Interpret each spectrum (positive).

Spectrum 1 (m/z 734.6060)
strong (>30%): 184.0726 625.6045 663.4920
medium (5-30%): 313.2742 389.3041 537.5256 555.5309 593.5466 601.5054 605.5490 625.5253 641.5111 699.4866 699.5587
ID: Main product ions: 537.5256 C35H69O3+, 184.0726 C5H15NO4P+. [M+H]+ of PC O-33:0, C41H84NO7P (rule-based lipid annotation). Elutes at 447 s.

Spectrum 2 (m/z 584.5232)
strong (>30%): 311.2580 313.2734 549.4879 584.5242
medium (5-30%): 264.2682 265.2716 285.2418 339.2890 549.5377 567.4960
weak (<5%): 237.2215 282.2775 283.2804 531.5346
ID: Fragments: 549.4879 C35H65O4+, 313.2734 C19H37O3+. Level 3: DG 16:0_16:1 | C35H66O5 | [M+NH4]+. Double-bond positions are not determined. Elutes at 446 s.

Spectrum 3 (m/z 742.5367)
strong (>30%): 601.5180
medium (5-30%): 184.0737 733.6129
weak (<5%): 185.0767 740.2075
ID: The ion is C41H77NO8P+. Likely class: Glycerophospholipids. Elutes at 391 s.

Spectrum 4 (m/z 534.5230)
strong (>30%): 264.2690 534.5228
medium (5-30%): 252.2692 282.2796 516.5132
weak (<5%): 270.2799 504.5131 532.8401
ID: Assigned ions: 516.5132 C35H66NO+, 282.2796 C18H36NO+, 264.2690 C18H34N+, 252.2692 C17H34N+. The ion is C35H68NO2+. Likely class: Sphingolipids. Elutes at 426 s.

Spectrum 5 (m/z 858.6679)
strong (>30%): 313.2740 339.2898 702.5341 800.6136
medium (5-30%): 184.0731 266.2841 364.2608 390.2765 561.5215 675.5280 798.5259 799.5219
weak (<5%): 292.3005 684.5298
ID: No confident match or formula. Elutes at 428 s.

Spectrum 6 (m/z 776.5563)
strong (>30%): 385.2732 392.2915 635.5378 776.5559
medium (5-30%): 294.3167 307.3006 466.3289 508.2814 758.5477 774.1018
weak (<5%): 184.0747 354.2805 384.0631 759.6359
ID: Fragment formulas: 758.5477 C45H77NO6P+, 508.2814 C27H43NO6P+, 466.3289 C23H49NO6P+, 392.2915 C20H43NO4P+, 307.3006 C21H39O+, 294.3167 C20H40N+. The ion is C45H79NO7P+. Likely class: Glycerophospholipids. Elutes at 429 s.

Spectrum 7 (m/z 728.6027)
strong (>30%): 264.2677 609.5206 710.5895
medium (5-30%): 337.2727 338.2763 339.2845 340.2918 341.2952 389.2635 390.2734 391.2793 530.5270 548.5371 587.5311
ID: Assigned ions: 337.2727 C21H37O3+, 264.2677 C18H34N+. Lipid: HexCer 18:1;O2/18:0 (C42H81NO8, [M+H]+). Elutes at 407 s.

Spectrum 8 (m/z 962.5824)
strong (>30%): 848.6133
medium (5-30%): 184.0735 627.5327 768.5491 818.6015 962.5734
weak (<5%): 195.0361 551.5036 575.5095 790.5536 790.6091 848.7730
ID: Not annotated. Elutes at 420 s.

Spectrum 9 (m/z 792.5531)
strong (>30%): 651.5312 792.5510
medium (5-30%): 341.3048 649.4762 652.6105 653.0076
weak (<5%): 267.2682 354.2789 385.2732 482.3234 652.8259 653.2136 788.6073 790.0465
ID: Assigned ions: 649.4762 C42H66O3P+, 341.3048 C21H41O3+. Level 3: PE 40:6 | C45H78NO8P | [M+H]+. Elutes at 411 s.

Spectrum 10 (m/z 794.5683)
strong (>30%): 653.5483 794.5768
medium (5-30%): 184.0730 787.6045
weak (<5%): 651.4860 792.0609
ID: Precursor ion composition C45H81NO8P+; no structure assigned. Elutes at 424 s.

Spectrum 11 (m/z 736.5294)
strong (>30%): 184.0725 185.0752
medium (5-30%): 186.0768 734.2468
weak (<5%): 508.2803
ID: [M+H]+ of PC O-34:6, C42H74NO7P (rule-based lipid annotation). Sum composition; the individual chains are not resolved. Elutes at 396 s.

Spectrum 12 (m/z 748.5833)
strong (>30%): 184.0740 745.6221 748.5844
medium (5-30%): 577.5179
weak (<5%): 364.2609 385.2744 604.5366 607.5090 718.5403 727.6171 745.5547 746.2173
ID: Assigned ions: 577.5179 C37H69O4+, 184.0740 C5H15NO4P+. [M+H]+ of PC 33:0, C41H82NO8P (rule-based lipid annotation). Elutes at 409 s.

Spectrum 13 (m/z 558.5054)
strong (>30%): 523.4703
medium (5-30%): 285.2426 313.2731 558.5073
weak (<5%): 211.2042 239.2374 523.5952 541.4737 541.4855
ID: Fragments: 523.4703 C33H63O4+, 313.2731 C19H37O3+, 285.2426 C17H33O3+. DG 14:0_16:0, C33H64O5, [M+NH4]+; diacylglycerol by its class-specific fragments. Branching and the place of the chain on the backbone are not determined. Elutes at 441 s.

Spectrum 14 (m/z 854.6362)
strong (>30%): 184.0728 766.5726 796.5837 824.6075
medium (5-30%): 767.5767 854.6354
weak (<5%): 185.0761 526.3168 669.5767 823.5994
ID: No annotation. Elutes at 395 s.

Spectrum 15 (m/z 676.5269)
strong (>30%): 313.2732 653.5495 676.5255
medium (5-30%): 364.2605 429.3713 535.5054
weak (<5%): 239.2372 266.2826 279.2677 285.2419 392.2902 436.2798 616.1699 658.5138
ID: Fragment formulas: 364.2605 C18H39NO4P+, 313.2732 C19H37O3+, 285.2419 C17H33O3+. Ion C37H75NO7P+, likely [M+H]+ of C37H74NO7P; structure open. Likely class: Glycerophospholipids. Elutes at 424 s.

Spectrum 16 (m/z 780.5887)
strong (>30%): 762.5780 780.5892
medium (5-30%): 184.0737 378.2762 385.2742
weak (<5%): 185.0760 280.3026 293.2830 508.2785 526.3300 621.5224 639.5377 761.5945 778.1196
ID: Fragments: 762.5780 C45H81NO6P+, 385.2742 C25H37O3+, 378.2762 C19H41NO4P+, 184.0737 C5H15NO4P+. Best ion formula, uncertain: C45H83NO7P+. Elutes at 410 s.

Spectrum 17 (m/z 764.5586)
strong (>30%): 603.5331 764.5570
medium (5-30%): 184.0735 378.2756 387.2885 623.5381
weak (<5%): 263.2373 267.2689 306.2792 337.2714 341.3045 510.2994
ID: The ion is C44H79NO7P+. Likely class: Glycerophospholipids. Elutes at 419 s.

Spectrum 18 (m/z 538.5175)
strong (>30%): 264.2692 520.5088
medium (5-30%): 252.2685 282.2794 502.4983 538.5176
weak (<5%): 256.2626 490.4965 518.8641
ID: Assigned ions: 520.5088 C34H66NO2+, 264.2692 C18H34N+. ceramide; Cer 18:1;O2/16:0; C34H67NO3; [M+H]+. Elutes at 408 s.

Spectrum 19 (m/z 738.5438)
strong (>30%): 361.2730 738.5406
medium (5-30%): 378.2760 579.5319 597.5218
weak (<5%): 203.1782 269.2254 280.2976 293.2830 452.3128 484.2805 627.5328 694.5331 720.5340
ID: Fragments: 720.5340 C42H75NO6P+, 627.5328 C41H71O4+, 597.5218 C40H69O3+, 484.2805 C25H43NO6P+, 378.2760 C19H41NO4P+, 361.2730 C23H37O3+. Ion C42H77NO7P+, likely [M+H]+ of C42H76NO7P; structure open. Likely class: Glycerophospholipids. Elutes at 417 s.

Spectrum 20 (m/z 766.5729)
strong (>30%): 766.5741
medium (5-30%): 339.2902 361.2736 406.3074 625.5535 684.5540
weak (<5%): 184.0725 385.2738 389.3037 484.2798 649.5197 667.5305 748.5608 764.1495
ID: Fragment formulas: 406.3074 C21H45NO4P+, 361.2736 C23H37O3+. The ion is C44H81NO7P+. Likely class: Glycerophospholipids. Elutes at 449 s.

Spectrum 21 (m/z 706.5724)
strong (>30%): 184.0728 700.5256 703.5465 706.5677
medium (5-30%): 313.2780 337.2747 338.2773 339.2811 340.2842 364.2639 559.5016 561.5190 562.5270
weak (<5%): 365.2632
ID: Assigned ions: 340.2842 C20H38NO3+, 337.2747 C21H37O3+, 184.0728 C5H15NO4P+. Lipid: PC O-31:0 (C39H80NO7P, [M+H]+). Only the total of carbons and double bonds is known. Elutes at 404 s.

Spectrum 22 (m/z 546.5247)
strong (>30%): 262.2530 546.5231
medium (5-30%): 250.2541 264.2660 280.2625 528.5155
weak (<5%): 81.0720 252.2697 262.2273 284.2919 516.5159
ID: Peaks explained: 528.5155 C36H66NO+, 280.2625 C18H34NO+, 262.2530 C18H32N+, 250.2541 C17H32N+. The ion is C36H68NO2+. Likely class: Fatty Acyls. Elutes at 418 s.

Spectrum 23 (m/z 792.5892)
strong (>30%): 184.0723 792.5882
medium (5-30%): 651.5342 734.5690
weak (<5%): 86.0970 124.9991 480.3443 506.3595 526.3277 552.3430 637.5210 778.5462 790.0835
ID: [M+H]+ of PC O-38:6, C46H82NO7P (rule-based lipid annotation). Elutes at 397 s.

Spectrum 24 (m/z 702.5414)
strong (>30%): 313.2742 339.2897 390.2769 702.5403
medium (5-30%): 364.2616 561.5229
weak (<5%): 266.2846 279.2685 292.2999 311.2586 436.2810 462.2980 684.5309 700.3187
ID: Main product ions: 390.2769 C20H41NO4P+, 339.2897 C21H39O3+, 313.2742 C19H37O3+. The ion is C39H77NO7P+. Likely class: Glycerophospholipids. Elutes at 428 s.

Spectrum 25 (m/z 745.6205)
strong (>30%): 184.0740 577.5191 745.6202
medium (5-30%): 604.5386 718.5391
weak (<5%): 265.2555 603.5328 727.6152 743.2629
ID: Lipid: SM 37:1;O2 (C42H85N2O6P, [M+H]+). Elutes at 409 s.

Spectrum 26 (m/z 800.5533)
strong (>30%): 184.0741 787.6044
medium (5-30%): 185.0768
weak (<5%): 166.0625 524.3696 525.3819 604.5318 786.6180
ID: No annotation. Elutes at 410 s.

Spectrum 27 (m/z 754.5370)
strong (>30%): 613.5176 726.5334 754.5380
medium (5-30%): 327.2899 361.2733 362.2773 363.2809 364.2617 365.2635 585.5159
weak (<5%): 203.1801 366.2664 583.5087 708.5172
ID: Fragment formulas: 613.5176 C40H69O4+, 327.2899 C20H39O3+. PE 37:4, C42H76NO8P, [M+H]+; phosphatidylethanolamine by its class-specific fragments. Only the total of carbons and double bonds is known. Elutes at 402 s.

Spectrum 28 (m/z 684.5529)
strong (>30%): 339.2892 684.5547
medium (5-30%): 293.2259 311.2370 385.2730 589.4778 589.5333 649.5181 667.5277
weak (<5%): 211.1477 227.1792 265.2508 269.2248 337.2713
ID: [M+NH4]+ of DG 18:1_22:6, C43H70O5 (rule-based lipid annotation). Elutes at 449 s.

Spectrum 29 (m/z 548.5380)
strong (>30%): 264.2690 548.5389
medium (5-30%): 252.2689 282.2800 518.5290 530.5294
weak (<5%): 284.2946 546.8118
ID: Main product ions: 530.5294 C36H68NO+, 518.5290 C35H68NO+, 282.2800 C18H36NO+, 264.2690 C18H34N+, 252.2689 C17H34N+. The ion is C36H70NO2+. Likely class: Sphingolipids. Elutes at 443 s.

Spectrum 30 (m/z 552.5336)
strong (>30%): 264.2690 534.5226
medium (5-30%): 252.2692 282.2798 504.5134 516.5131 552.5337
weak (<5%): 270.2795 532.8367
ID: Fragments: 534.5226 C35H68NO2+, 264.2690 C18H34N+. Cer 18:1;O2/17:0, C35H69NO3, [M+H]+; ceramide by its class-specific fragments. Elutes at 426 s.

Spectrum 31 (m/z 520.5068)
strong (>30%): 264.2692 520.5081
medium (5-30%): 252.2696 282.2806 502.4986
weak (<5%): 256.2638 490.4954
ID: Fragments: 282.2806 C18H36NO+, 264.2692 C18H34N+, 252.2696 C17H34N+. The ion is C34H66NO2+. Likely class: Sphingolipids. Elutes at 408 s.

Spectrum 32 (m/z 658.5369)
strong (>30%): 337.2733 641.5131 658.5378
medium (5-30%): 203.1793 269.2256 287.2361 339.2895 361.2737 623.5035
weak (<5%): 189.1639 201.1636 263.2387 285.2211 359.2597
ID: Assigned ions: 641.5131 C41H69O5+, 339.2895 C21H39O3+, 337.2733 C21H37O3+. DG 18:2_20:4, C41H68O5, [M+NH4]+; diacylglycerol by its class-specific fragments. Elutes at 434 s.

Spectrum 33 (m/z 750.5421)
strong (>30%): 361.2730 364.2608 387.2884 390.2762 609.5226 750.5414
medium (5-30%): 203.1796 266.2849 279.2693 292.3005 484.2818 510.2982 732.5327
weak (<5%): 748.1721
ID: Fragment formulas: 390.2762 C20H41NO4P+, 387.2884 C25H39O3+, 361.2730 C23H37O3+. Ion C43H77NO7P+, likely [M+H]+ of C43H76NO7P; structure open. Likely class: Glycerophospholipids. Elutes at 405 s.

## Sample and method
Source: Rattus norvegicus
Study design: Rats received bilateral rotator cuff tears of the supraspinatus muscle. Muscle lipidomes were profiled at 0, 10, 30 and 60 days after surgery to follow changes over time.
Preparation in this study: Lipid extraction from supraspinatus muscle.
Run details: time: 60 days after surgery; health: rotator cuff tear; setting: left shoulder; material: supraspinatus muscle
Title: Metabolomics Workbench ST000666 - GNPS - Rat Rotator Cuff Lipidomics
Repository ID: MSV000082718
